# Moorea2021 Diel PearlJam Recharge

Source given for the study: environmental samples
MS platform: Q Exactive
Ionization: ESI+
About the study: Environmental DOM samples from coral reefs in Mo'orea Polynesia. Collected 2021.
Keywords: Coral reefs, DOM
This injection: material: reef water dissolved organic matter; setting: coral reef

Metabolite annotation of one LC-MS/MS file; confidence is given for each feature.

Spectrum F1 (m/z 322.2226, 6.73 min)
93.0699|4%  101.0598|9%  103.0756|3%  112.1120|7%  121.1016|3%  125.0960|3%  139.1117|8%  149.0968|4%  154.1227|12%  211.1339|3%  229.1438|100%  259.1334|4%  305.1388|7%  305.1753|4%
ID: C15H32NO6+; most likely C15H28O6 as [M+NH4]+. No structure assigned. Estimated probability 0.97.
Chance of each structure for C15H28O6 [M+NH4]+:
  0.16 COCCOCCOC(=O)CCCCCCCCC(=O)O (in silico)
  0.84 not listed

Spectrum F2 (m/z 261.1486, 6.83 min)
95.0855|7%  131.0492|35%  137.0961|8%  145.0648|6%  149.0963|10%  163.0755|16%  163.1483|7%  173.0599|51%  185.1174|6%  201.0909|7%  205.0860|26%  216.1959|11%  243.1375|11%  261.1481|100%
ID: The ion is C16H21O3+. Estimated probability 1.00.

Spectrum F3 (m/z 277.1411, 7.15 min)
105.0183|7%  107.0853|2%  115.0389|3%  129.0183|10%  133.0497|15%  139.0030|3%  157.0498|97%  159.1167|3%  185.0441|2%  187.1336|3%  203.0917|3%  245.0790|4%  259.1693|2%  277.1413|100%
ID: C14H22NaO4+; most likely C14H22O4 as [M+Na]+. No structure assigned. This ion alone may not settle the call. Estimated probability 0.91.

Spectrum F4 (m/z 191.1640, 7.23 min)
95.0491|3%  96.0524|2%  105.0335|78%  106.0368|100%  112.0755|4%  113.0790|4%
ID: Not annotated.

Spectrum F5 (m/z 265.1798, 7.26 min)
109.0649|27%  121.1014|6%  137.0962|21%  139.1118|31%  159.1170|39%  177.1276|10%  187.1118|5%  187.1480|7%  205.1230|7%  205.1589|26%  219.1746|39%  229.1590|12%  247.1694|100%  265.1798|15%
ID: Level 3: related to the [M+H]+ ion of Valerenic acid, CC(=CC1CCC(C)C2CCC(C)=C12)C(=O)O, with +CH2O (+30.0106 Da). Likely C16H24O3, observed as [M+H]+. Treat the relationship as a lead only.

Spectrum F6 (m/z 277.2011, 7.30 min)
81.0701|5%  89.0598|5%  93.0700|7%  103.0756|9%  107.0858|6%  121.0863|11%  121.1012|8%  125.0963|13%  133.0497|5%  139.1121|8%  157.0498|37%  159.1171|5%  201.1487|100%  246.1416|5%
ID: C14H29O5+; most likely C14H28O5 as [M+H]+. No structure assigned. Estimated probability 0.99.
Chance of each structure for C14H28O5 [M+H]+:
  0.13 COCCOCCOC(=O)CCCCCCCCO (in silico)
  0.87 not listed

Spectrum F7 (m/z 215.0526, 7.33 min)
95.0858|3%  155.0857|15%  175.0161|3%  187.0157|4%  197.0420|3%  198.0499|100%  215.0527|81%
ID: Tentative composition C13H11OS+. Estimated probability 0.75.
Chance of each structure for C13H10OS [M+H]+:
  0.22 9H-thioxanthene 10-oxide, O=S1c2ccccc2Cc2ccccc21
  0.04 1-methyldibenzothiophene 5-oxide, Cc1cccc2c1-c1ccccc1S2=O
  0.74 not listed

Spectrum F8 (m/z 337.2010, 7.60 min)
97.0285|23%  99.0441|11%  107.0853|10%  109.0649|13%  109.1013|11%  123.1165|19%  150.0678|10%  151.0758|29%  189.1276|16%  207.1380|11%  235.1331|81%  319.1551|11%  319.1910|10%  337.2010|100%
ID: The ion is C19H29O5+. Estimated probability 1.00.

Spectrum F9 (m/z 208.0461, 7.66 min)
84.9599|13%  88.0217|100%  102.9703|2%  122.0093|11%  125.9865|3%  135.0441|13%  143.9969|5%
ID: C7H14NO2S2+; most likely C7H13NO2S2 as [M+H]+. No structure assigned. Estimated probability 0.96.
Chance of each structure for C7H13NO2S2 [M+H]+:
  0.28 methyl 3-(dimethylcarbamothioylsulfanyl)propanoate, COC(=O)CCSC(=S)N(C)C
  0.07 CC(CC(=O)O)SC(=S)N(C)C (in silico)
  0.65 not listed

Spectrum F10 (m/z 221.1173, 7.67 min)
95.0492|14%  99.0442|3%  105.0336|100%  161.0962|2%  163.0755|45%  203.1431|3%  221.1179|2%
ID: The ion is C13H17O3+. Estimated probability 1.00.

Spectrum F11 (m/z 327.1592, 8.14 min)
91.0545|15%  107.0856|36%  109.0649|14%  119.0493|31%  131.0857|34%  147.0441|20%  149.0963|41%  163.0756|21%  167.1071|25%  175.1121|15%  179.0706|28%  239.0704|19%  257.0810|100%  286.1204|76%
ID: The ion is C20H23O4+. Estimated probability 1.00.

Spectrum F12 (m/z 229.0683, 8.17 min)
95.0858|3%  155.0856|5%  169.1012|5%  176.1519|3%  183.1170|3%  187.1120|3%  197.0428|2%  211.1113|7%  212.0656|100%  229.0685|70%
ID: C14H13OS+; most likely C14H12OS as [M+H]+. No structure assigned. Estimated probability 0.77.
Chance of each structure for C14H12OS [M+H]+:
  0.17 2,8-dimethyldibenzothiophene 5-oxide, Cc1ccc2c(c1)-c1cc(C)ccc1S2=O
  0.05 2-methyl-9H-thioxanthene 10-oxide, Cc1ccc2c(c1)Cc1ccccc1S2=O
  0.03 2-methylsulfinyl-9H-fluorene, CS(=O)c1ccc2c(c1)Cc1ccccc1-2
  0.03 3,7-dimethyldibenzothiophene 5-oxide, Cc1ccc2c(c1)S(=O)c1cc(C)ccc1-2
  0.72 not listed

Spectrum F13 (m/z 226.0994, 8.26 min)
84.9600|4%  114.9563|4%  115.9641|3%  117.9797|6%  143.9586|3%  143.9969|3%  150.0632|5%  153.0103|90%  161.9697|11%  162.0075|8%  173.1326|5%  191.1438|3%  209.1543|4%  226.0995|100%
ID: The ion is C12H17ClNO+. Likely class: Benzene and substituted derivatives. Estimated probability 0.97.

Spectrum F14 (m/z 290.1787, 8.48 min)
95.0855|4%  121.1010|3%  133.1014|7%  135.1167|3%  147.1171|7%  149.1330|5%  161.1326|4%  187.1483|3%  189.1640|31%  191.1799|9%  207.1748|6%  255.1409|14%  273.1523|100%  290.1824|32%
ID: C14H28NO3S+; most likely C14H24O3S as [M+NH4]+. No structure assigned. Estimated probability 0.97.

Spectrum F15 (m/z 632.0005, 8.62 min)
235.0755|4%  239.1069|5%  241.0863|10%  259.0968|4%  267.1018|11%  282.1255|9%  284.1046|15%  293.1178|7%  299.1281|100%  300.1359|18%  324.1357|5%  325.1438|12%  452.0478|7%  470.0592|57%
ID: No annotation.

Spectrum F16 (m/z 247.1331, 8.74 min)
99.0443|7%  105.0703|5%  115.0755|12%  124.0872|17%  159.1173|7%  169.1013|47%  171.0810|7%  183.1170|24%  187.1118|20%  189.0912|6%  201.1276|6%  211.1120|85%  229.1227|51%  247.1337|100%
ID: The ion is C15H19O3+. Estimated probability 1.00.

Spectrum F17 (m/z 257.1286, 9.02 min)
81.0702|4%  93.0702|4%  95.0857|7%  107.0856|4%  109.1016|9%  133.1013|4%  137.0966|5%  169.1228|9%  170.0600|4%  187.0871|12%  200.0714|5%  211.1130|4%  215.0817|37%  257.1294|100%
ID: The ion is C15H17N2O2+. Estimated probability 1.00.

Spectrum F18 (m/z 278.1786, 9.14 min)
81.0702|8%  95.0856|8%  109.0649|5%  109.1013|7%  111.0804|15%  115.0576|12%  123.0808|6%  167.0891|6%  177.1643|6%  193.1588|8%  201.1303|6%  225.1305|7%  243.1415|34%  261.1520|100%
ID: C13H28NO3S+; most likely C13H24O3S as [M+NH4]+. No structure assigned. Estimated probability 0.98.

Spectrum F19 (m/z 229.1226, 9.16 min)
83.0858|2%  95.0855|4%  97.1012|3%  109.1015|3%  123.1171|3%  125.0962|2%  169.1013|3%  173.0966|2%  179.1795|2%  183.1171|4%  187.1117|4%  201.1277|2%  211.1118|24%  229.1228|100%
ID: The ion is C15H17O2+. Estimated probability 1.00.

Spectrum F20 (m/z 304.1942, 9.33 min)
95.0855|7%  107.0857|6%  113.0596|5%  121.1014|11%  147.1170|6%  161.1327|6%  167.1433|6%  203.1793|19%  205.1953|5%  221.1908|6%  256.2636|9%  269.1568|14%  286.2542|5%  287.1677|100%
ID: C15H30NO3S+; most likely C15H26O3S as [M+NH4]+. No structure assigned. Estimated probability 0.96.

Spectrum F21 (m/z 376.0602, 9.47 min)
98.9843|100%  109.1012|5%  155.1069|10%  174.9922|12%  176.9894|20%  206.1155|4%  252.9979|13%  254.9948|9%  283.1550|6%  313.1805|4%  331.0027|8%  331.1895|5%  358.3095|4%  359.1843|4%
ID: No confident match or formula.

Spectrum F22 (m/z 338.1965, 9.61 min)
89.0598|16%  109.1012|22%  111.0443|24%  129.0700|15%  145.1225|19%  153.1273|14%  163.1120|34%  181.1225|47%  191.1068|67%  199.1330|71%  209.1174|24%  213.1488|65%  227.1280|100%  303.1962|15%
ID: C18H28NO5+; most likely C18H24O5 as [M+NH4]+. No structure assigned. Estimated probability 0.96.

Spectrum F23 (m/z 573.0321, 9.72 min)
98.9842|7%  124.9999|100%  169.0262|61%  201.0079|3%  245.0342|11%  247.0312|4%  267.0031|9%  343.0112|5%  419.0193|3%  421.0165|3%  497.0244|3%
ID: Unassigned.

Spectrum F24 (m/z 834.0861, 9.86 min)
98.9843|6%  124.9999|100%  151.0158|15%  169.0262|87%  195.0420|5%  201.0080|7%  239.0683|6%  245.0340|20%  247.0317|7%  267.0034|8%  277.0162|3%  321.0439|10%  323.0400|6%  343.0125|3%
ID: Unassigned.

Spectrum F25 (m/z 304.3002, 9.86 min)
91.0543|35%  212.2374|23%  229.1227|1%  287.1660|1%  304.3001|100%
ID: The ion is C21H38N+. Likely class: Benzene and substituted derivatives. Estimated probability 1.00.

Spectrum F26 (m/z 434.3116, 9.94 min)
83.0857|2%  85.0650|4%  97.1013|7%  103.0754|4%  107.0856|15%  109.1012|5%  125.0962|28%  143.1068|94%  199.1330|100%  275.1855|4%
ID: C22H44NO7+; most likely C22H40O7 as [M+NH4]+. No structure assigned. Estimated probability 0.90.

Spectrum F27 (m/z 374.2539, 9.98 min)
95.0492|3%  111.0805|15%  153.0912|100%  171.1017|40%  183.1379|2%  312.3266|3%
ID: The ion is C19H36NO6+. Estimated probability 0.98.

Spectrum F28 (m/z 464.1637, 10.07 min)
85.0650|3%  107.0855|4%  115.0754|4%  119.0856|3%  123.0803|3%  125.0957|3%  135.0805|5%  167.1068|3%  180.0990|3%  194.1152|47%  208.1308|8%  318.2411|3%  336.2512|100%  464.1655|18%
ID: No annotation.

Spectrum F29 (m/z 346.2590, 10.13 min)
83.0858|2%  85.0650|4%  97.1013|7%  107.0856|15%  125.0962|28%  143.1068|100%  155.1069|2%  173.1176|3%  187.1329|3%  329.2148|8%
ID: Tentative composition C18H36NO5+. Estimated probability 0.88.

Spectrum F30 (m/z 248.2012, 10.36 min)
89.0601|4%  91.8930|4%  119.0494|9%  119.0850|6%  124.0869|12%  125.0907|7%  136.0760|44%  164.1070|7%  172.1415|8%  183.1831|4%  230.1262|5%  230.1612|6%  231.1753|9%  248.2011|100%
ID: The ion is C16H26NO+. Estimated probability 0.98.

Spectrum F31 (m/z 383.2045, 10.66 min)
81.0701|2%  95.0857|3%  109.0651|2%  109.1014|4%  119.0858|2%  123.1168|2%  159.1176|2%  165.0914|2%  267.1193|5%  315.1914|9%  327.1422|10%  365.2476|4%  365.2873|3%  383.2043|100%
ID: [M+Na]+ of C18H32O7: Tributyl citrate, CCCCOC(=O)CC(O)(CC(=O)OCCCC)C(=O)OCCCC, or an isomer much like it. Likely class: Carboxylic acids and derivatives. This ion alone may not settle the call. Estimated probability 0.92.

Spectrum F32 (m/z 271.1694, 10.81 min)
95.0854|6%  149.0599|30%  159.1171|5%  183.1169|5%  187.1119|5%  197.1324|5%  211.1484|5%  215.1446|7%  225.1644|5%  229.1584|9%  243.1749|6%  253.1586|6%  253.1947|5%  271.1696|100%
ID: The ion is C18H23O2+. Estimated probability 0.99.

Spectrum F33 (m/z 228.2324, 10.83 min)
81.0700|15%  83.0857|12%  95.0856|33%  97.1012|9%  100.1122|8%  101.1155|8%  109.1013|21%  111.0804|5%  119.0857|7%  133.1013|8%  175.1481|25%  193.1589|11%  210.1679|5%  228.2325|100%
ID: C14H30NO+; most likely C14H29NO as [M+H]+. No structure assigned. Estimated probability 0.92.
Chance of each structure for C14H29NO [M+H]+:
  0.26 2-aminotetradec-3-en-1-ol, CCCCCCCCCCC=CC(N)CO
  0.74 not listed

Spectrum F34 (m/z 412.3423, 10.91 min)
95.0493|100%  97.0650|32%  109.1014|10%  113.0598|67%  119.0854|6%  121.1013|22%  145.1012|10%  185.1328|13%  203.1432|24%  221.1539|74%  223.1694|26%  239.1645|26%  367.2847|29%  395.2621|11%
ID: The ion is C24H46NO4+. Estimated probability 0.92.

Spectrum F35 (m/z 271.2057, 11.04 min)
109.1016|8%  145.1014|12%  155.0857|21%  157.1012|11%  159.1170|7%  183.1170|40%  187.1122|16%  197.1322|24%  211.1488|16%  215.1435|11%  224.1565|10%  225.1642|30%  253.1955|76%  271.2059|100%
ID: The ion is C19H27O+. Estimated probability 0.99.
